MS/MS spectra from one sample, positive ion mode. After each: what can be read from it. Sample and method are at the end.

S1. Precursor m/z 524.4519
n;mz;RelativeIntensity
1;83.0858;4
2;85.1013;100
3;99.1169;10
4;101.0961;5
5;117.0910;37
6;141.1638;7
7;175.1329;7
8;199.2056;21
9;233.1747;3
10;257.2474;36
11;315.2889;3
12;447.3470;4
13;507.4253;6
C28H62NO7+; most likely C28H58O7 as [M+NH4]+. No structure assigned. (p = 0.98). tR 5.9 min.
Structure candidates for C28H58O7 [M+NH4]+, most likely first: CCCCCCCCCCOCC(C)OCC(C)OCC(C)OCC(C)OCC(C)OCC(C)O (in silico) 0.22; none of these 0.78
Peak assignments: 85.1013 C6H13+; 99.1169 C7H15+; 101.0961 C6H13O+; 117.0910 C6H13O2+; 141.1638 C10H21+; 175.1329 C9H19O3+; 199.2056 C13H27O+; 257.2474 C16H33O2+; 507.4253 C28H59O7+

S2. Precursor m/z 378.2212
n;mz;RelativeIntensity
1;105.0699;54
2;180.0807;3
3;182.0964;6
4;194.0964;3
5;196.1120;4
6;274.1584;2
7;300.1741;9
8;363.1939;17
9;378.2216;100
C28H28N+; most likely C28H27N as [M+H]+. No structure assigned. (p = 0.98). tR 5.7 min.
Structure candidates for C28H27N [M+H]+, most likely first: 4-(1-phenylethyl)-N-[4-(1-phenylethyl)phenyl]aniline, CC(c1ccccc1)c1ccc(Nc2ccc(C(C)c3ccccc3)cc2)cc1 0.30; 2-(1-phenylethyl)-N-[2-(1-phenylethyl)phenyl]aniline, CC(c1ccccc1)c1ccccc1Nc1ccccc1C(C)c1ccccc1 0.11; 3-(1-phenylethyl)-N-[3-(1-phenylethyl)phenyl]aniline, CC(c1ccccc1)c1cccc(Nc2cccc(C(C)c3ccccc3)c2)c1 0.06; none of these 0.53
Peak assignments: 105.0699 C8H9+; 180.0807 C13H10N+; 182.0964 C13H12N+; 194.0964 C14H12N+; 196.1120 C14H14N+; 300.1741 C22H22N+; 378.2216 C28H28N+ precursor

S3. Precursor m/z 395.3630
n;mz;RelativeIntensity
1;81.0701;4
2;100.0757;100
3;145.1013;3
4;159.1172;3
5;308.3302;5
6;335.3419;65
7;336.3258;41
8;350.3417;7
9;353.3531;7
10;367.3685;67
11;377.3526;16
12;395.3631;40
Composition C24H47N2O2+; not identified further. (p = 0.98). tR 5.7 min.
Peak assignments: 81.0701 C6H9+; 100.0757 C5H10NO+; 308.3302 C21H42N+; 335.3419 C22H43N2+; 336.3258 C22H42NO+; 350.3417 C23H44NO+; 353.3531 C22H45N2O+; 367.3685 C23H47N2O+; 377.3526 C24H45N2O+; 395.3631 C24H47N2O2+ precursor

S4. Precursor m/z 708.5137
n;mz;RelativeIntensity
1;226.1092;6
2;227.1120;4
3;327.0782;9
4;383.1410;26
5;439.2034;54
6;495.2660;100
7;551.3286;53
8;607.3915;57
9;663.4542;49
No confident match or formula. tR 6.0 min.

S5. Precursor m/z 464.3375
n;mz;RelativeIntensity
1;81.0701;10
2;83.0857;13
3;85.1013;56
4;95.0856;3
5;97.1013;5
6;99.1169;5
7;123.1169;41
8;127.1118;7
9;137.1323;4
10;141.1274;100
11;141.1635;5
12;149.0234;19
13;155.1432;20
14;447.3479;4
Level 4: C27H45NO5 | [M+H]+. tR 5.8 min.
Peak assignments: 81.0701 C6H9+; 83.0857 C6H11+; 85.1013 C6H13+; 97.1013 C7H13+; 99.1169 C7H15+; 123.1169 C9H15+; 127.1118 C8H15O+; 137.1323 C10H17+; 141.1274 C9H17O+; 141.1635 C10H21+; 149.0234 C8H5O3+; 155.1432 C10H19O+

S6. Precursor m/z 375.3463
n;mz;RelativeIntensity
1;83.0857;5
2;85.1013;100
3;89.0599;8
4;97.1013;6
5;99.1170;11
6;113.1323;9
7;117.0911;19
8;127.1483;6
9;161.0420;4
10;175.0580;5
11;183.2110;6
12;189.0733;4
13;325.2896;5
C22H47O4+; most likely C22H46O4 as [M+H]+. No structure assigned. Class: Organooxygen compounds. (p = 0.98). tR 5.9 min.
Structure candidates for C22H46O4 [M+H]+, most likely first: 2-[2-(2-hexadecoxyethoxy)ethoxy]ethanol, CCCCCCCCCCCCCCCCOCCOCCOCCO 0.18; CCCCCCCCCCCCCOCC(C)OCC(C)OCC(C)O (in silico) 0.13; 1-(2-hexyldecoxy)-3-(2-hydroxypropoxy)propan-2-ol, CCCCCCCCC(CCCCCC)COCC(O)COCC(C)O 0.03; none of these 0.66
Peak assignments: 83.0857 C6H11+; 85.1013 C6H13+; 97.1013 C7H13+; 99.1170 C7H15+; 113.1323 C8H17+; 117.0911 C6H13O2+; 127.1483 C9H19+; 183.2110 C13H27+

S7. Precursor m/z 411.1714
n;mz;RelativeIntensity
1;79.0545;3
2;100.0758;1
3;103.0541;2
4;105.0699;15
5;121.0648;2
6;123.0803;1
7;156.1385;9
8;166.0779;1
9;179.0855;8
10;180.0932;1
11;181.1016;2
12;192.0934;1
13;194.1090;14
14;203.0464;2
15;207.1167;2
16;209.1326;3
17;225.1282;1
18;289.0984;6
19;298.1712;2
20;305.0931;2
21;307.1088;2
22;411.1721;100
C24H28O4P+; most likely C24H27O4P as [M+H]+. No structure assigned. (p = 0.98). tR 5.7 min.
Peak assignments: 79.0545 C6H7+; 103.0541 C8H7+; 105.0699 C8H9+; 121.0648 C8H9O+; 123.0803 C8H11O+; 179.0855 C14H11+; 181.1016 C14H13+; 194.1090 C15H14+•; 203.0464 C8H12O4P+; 207.1167 C16H15+; 209.1326 C16H17+; 225.1282 C16H17O+; 289.0984 C16H18O3P+; 298.1712 C23H22+•; 305.0931 C16H18O4P+; 307.1088 C16H20O4P+; 411.1721 C24H28O4P+ precursor

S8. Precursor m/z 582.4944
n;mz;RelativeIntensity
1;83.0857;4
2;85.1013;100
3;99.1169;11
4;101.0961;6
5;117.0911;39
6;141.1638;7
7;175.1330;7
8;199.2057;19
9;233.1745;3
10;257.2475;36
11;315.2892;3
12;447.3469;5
C31H68NO8+; most likely C31H64O8 as [M+NH4]+. No structure assigned. (p = 0.95). tR 6.0 min.
Structure candidates for C31H64O8 [M+NH4]+, most likely first: CCCCCCCCCCOCC(C)OCC(C)OCC(C)OCC(C)OCC(C)OCC(C)OCC(C)O (in silico) 0.19; none of these 0.81
Peak assignments: 83.0857 C6H11+; 85.1013 C6H13+; 99.1169 C7H15+; 101.0961 C6H13O+; 117.0911 C6H13O2+; 141.1638 C10H21+; 175.1330 C9H19O3+; 199.2057 C13H27O+; 257.2475 C16H33O2+

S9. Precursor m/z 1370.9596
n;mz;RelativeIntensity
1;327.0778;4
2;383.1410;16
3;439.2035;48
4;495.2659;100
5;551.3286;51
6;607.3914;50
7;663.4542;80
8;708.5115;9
No annotation. tR 5.9 min.

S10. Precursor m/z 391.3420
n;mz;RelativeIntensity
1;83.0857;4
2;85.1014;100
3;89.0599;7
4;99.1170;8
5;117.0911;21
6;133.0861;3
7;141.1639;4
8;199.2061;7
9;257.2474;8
Composition C22H47O5+; not identified further. Class: Organooxygen compounds. (p = 1.00). tR 5.7 min.
Peak assignments: 85.1014 C6H13+; 99.1170 C7H15+; 117.0911 C6H13O2+; 199.2061 C13H27O+; 257.2474 C16H33O2+

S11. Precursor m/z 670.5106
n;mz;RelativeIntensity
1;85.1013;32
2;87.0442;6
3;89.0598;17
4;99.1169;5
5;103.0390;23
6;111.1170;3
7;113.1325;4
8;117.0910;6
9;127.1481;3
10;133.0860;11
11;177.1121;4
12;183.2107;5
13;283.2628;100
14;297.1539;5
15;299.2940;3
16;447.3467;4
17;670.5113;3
C34H72NO11+; most likely C34H68O11 as [M+NH4]+. No structure assigned. Class: Carboxylic acids and derivatives. (p = 0.98). tR 5.8 min.
Structure candidates for C34H68O11 [M+NH4]+, most likely first: CCCCCCCCCCCCCOCC(C)OCC(C)OCC(C)OCCOCCOCCOCCOCCOCC(=O)O (in silico) 0.15; none of these 0.85
Peak assignments: 85.1013 C6H13+; 87.0442 C4H7O2+; 89.0598 C4H9O2+; 99.1169 C7H15+; 103.0390 C4H7O3+; 113.1325 C8H17+; 117.0910 C6H13O2+; 133.0860 C6H13O3+; 183.2107 C13H27+; 283.2628 C18H35O2+; 297.1539 C12H25O8+; 670.5113 C34H72NO11+ precursor

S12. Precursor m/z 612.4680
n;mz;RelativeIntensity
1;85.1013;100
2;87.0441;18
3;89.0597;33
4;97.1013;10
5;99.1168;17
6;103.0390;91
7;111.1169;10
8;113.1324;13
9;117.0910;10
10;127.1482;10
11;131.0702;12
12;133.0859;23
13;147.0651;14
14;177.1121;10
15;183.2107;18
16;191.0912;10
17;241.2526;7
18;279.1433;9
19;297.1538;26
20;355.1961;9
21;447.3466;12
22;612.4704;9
C31H66NO10+; most likely C31H62O10 as [M+NH4]+. No structure assigned. (p = 0.96). tR 5.7 min.
Peak assignments: 85.1013 C6H13+; 87.0441 C4H7O2+; 89.0597 C4H9O2+; 97.1013 C7H13+; 99.1168 C7H15+; 103.0390 C4H7O3+; 111.1169 C8H15+; 113.1324 C8H17+; 117.0910 C6H13O2+; 127.1482 C9H19+; 131.0702 C6H11O3+; 133.0859 C6H13O3+; 147.0651 C6H11O4+; 177.1121 C8H17O4+; 183.2107 C13H27+; 191.0912 C8H15O5+; 241.2526 C16H33O+; 279.1433 C12H23O7+; 297.1538 C12H25O8+; 355.1961 C15H31O9+; 612.4704 C31H66NO10+ precursor

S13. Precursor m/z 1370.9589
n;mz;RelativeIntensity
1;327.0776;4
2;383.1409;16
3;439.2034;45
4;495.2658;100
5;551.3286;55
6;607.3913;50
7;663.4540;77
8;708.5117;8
Unassigned. tR 5.8 min.

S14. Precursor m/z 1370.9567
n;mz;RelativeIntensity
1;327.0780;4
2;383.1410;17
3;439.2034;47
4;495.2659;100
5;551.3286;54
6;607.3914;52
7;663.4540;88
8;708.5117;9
No annotation. tR 5.8 min.

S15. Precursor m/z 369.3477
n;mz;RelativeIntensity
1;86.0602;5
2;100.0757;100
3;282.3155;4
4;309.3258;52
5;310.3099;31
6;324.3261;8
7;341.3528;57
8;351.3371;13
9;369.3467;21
Formula C22H44N2O2 ([M+H]+), rings plus double bonds: 2. No structure assigned. tR 5.8 min.
Peak assignments: 86.0602 C4H8NO+; 100.0757 C5H10NO+; 282.3155 C19H40N+; 309.3258 C20H41N2+; 310.3099 C20H40NO+; 324.3261 C21H42NO+; 341.3528 C21H45N2O+; 351.3371 C22H43N2O+; 369.3467 C22H45N2O2+ precursor

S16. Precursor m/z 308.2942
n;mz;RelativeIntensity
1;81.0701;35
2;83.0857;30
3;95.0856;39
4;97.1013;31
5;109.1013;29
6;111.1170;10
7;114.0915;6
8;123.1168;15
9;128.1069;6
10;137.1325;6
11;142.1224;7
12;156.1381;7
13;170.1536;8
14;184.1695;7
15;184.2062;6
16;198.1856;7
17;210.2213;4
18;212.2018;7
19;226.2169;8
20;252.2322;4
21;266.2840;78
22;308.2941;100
Composition C20H38NO+; not identified further. (p = 0.99). tR 5.8 min.
Structure candidates for C20H37NO [M+H]+, most likely first: N-[(9Z,12Z)-octadeca-9,12-dienyl]acetamide, CCCCCC=CCC=CCCCCCCCCNC(C)=O 0.40; none of these 0.60
Peak assignments: 81.0701 C6H9+; 83.0857 C6H11+; 95.0856 C7H11+; 97.1013 C7H13+; 109.1013 C8H13+; 111.1170 C8H15+; 114.0915 C6H12NO+; 123.1168 C9H15+; 128.1069 C7H14NO+; 137.1325 C10H17+; 142.1224 C8H16NO+; 156.1381 C9H18NO+; 170.1536 C10H20NO+; 184.1695 C11H22NO+; 184.2062 C12H26N+; 198.1856 C12H24NO+; 210.2213 C14H28N+; 212.2018 C13H26NO+; 226.2169 C14H28NO+; 252.2322 C16H30NO+; 266.2840 C18H36N+; 308.2941 C20H38NO+ precursor

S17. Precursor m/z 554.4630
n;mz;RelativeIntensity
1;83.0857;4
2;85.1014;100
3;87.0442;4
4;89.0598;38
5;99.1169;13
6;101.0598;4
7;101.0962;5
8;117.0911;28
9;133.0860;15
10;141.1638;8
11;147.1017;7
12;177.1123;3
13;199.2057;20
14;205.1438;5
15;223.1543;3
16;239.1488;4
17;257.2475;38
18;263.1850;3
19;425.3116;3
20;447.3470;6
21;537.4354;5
C29H64NO8+; most likely C29H60O8 as [M+NH4]+. No structure assigned. (p = 0.92). tR 5.8 min.
Structure candidates for C29H60O8 [M+NH4]+, most likely first: CCCCCCCCCCOCC(C)OCC(C)OCC(C)OCC(C)OCC(C)OCCOCCO (in silico) 0.22; none of these 0.78
Peak assignments: 83.0857 C6H11+; 85.1014 C6H13+; 99.1169 C7H15+; 101.0962 C6H13O+; 117.0911 C6H13O2+; 141.1638 C10H21+; 147.1017 C7H15O3+; 199.2057 C13H27O+; 205.1438 C10H21O4+; 239.1488 C10H23O6+; 257.2475 C16H33O2+; 537.4354 C29H61O8+

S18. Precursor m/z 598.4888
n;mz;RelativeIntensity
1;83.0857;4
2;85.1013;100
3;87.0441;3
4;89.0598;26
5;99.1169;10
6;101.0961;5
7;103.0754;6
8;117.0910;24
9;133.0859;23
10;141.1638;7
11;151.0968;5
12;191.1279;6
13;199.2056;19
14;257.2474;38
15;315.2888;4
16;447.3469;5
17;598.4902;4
C31H68NO9+; most likely C31H64O9 as [M+NH4]+. No structure assigned. (p = 0.90). tR 5.8 min.
Structure candidates for C31H64O9 [M+NH4]+, most likely first: CCCCCCCCCCOCC(C)OCC(C)OCC(C)OCC(C)OCC(C)OCCOCCOCCO (in silico) 0.22; none of these 0.78
Peak assignments: 83.0857 C6H11+; 85.1013 C6H13+; 99.1169 C7H15+; 101.0961 C6H13O+; 103.0754 C5H11O2+; 117.0910 C6H13O2+; 141.1638 C10H21+; 151.0968 C6H15O4+; 191.1279 C9H19O4+; 199.2056 C13H27O+; 257.2474 C16H33O2+; 598.4902 C31H68NO9+ precursor

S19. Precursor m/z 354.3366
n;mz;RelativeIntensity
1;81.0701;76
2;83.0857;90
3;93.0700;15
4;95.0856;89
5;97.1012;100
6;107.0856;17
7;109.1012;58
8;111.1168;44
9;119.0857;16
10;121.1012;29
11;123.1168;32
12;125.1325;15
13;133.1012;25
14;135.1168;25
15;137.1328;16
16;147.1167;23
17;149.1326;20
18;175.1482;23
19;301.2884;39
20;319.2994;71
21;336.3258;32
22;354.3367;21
Level 3: related to the [M+H]+ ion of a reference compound, NCCCCCCCCCCCCCCCC(=O)C1CCCCC1, with +O (+15.9949 Da). 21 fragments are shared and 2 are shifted. Ion C22H44NO2+, neutral C22H43NO2. The link is tentative. tR 5.7 min.
Peak assignments: 81.0701 C6H9+; 83.0857 C6H11+; 93.0700 C7H9+; 95.0856 C7H11+; 97.1012 C7H13+; 107.0856 C8H11+; 109.1012 C8H13+; 111.1168 C8H15+; 121.1012 C9H13+; 123.1168 C9H15+; 125.1325 C9H17+; 135.1168 C10H15+; 149.1326 C11H17+; 319.2994 C22H39O+; 354.3367 C22H44NO2+ precursor

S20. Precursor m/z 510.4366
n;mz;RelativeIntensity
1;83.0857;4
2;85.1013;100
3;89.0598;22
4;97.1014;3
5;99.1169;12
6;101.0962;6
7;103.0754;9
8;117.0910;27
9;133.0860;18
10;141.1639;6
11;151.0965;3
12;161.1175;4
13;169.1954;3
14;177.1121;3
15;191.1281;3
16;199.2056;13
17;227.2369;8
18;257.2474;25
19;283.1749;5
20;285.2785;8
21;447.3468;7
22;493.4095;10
C27H60NO7+; most likely C27H56O7 as [M+NH4]+. No structure assigned. (p = 0.96). tR 5.8 min.
Structure candidates for C27H56O7 [M+NH4]+, most likely first: CCCCCCCCCCOCC(C)OCC(C)OCC(C)OCC(C)OCC(C)OCCO (in silico) 0.16; CCCCCCCCCCOCC(C)OCC(C)OCC(C)OCC(C)OCCOCCOC (in silico) 0.03; none of these 0.81
Peak assignments: 85.1013 C6H13+; 99.1169 C7H15+; 101.0962 C6H13O+; 103.0754 C5H11O2+; 117.0910 C6H13O2+; 141.1639 C10H21+; 199.2056 C13H27O+; 227.2369 C15H31O+; 257.2474 C16H33O2+; 283.1749 C12H27O7+; 493.4095 C27H57O7+

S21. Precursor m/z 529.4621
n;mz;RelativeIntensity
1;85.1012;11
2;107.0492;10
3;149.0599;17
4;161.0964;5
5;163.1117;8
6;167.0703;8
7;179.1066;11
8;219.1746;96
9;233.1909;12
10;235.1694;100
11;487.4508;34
Best ion formula, uncertain: C35H61O3+. (p = 0.66). tR 5.9 min.
Structure candidates for C35H60O3 [M+H]+, most likely first: CCCCCCCCCCCCCCCCCCOC(=O)C=Cc1cc(C(C)(C)C)c(O)c(C(C)(C)C)c1 0.12; none of these 0.88
Peak assignments: 85.1012 C6H13+; 107.0492 C7H7O+; 149.0599 C9H9O2+; 161.0964 C11H13O+; 163.1117 C11H15O+; 167.0703 C9H11O3+; 179.1066 C11H15O2+; 219.1746 C15H23O+; 233.1909 C16H25O+; 235.1694 C15H23O2+; 487.4508 C33H59O2+

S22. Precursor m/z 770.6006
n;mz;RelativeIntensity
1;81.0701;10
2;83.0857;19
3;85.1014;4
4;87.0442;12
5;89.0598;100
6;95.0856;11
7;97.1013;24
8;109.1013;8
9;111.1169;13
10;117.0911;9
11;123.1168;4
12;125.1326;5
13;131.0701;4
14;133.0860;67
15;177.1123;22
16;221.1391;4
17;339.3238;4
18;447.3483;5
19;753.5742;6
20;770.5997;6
C40H84NO12+; most likely C40H80O12 as [M+NH4]+. No structure assigned. Class: Organooxygen compounds. (p = 0.98). tR 6.0 min.
Structure candidates for C40H80O12 [M+NH4]+, most likely first: CCCCCCCCC=CCCCCCCCCOCCOCCOCCOCCOCCOCCOCCOCCOCCOCCOCCO (in silico) 0.20; none of these 0.80
Peak assignments: 81.0701 C6H9+; 83.0857 C6H11+; 85.1014 C6H13+; 87.0442 C4H7O2+; 89.0598 C4H9O2+; 95.0856 C7H11+; 97.1013 C7H13+; 109.1013 C8H13+; 111.1169 C8H15+; 117.0911 C6H13O2+; 123.1168 C9H15+; 125.1326 C9H17+; 133.0860 C6H13O3+; 177.1123 C8H17O4+; 753.5742 C40H81O12+; 770.5997 C40H84NO12+ precursor

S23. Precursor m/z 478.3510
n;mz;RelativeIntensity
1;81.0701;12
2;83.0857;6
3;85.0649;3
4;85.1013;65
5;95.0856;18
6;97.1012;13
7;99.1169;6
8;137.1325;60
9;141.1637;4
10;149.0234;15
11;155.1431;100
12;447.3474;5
Composition C28H48NO5+; not identified further. (p = 0.95). tR 5.8 min.
Peak assignments: 81.0701 C6H9+; 83.0857 C6H11+; 85.1013 C6H13+; 95.0856 C7H11+; 97.1012 C7H13+; 99.1169 C7H15+; 137.1325 C10H17+; 141.1637 C10H21+; 149.0234 C8H5O3+; 155.1431 C10H19O+

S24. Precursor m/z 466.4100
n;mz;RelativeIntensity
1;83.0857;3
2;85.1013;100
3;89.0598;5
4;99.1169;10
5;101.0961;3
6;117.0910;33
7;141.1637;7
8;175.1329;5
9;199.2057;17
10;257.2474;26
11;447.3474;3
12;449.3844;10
C25H56NO6+; most likely C25H52O6 as [M+NH4]+. No structure assigned. Class: Organooxygen compounds. (p = 0.97). tR 5.8 min.
Structure candidates for C25H52O6 [M+NH4]+, most likely first: CCCCCCCCCCOCC(C)OCC(C)OCC(C)OCC(C)OCC(C)O (in silico) 0.19; CCCCCCCCCCOC(C)COC(C)COC(C)COC(C)COC(C)CO 0.04; none of these 0.77
Peak assignments: 85.1013 C6H13+; 99.1169 C7H15+; 117.0910 C6H13O2+; 141.1637 C10H21+; 175.1329 C9H19O3+; 199.2057 C13H27O+; 449.3844 C25H53O6+

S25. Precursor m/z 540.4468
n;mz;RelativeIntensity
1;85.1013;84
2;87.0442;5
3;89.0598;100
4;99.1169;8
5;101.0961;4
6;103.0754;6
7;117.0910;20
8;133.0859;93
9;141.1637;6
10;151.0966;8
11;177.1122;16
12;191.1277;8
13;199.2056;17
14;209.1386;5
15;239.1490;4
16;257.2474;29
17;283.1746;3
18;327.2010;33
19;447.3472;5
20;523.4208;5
C28H62NO8+; most likely C28H58O8 as [M+NH4]+. No structure assigned. Class: Organooxygen compounds. (p = 0.94). tR 5.7 min.
Structure candidates for C28H58O8 [M+NH4]+, most likely first: CCCCCCCCCCCCCCOCCOCCOCCOCCOCCOCCOCCO 0.52; none of these 0.48
Peak assignments: 85.1013 C6H13+; 87.0442 C4H7O2+; 99.1169 C7H15+; 103.0754 C5H11O2+; 117.0910 C6H13O2+; 141.1637 C10H21+; 151.0966 C6H15O4+; 191.1277 C9H19O4+; 199.2056 C13H27O+; 209.1386 C9H21O5+; 257.2474 C16H33O2+; 327.2010 C14H31O8+; 523.4208 C28H59O8+

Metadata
Sample origin: Amycolatopsis
Instrument: Q-Exactive
Preparation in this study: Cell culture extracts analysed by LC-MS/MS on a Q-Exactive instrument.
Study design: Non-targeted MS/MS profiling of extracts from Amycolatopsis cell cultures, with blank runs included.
Run details: material: cell culture extract; method: Q-Exactive LC-MS/MS
Study: Amycolatopsis Extracts
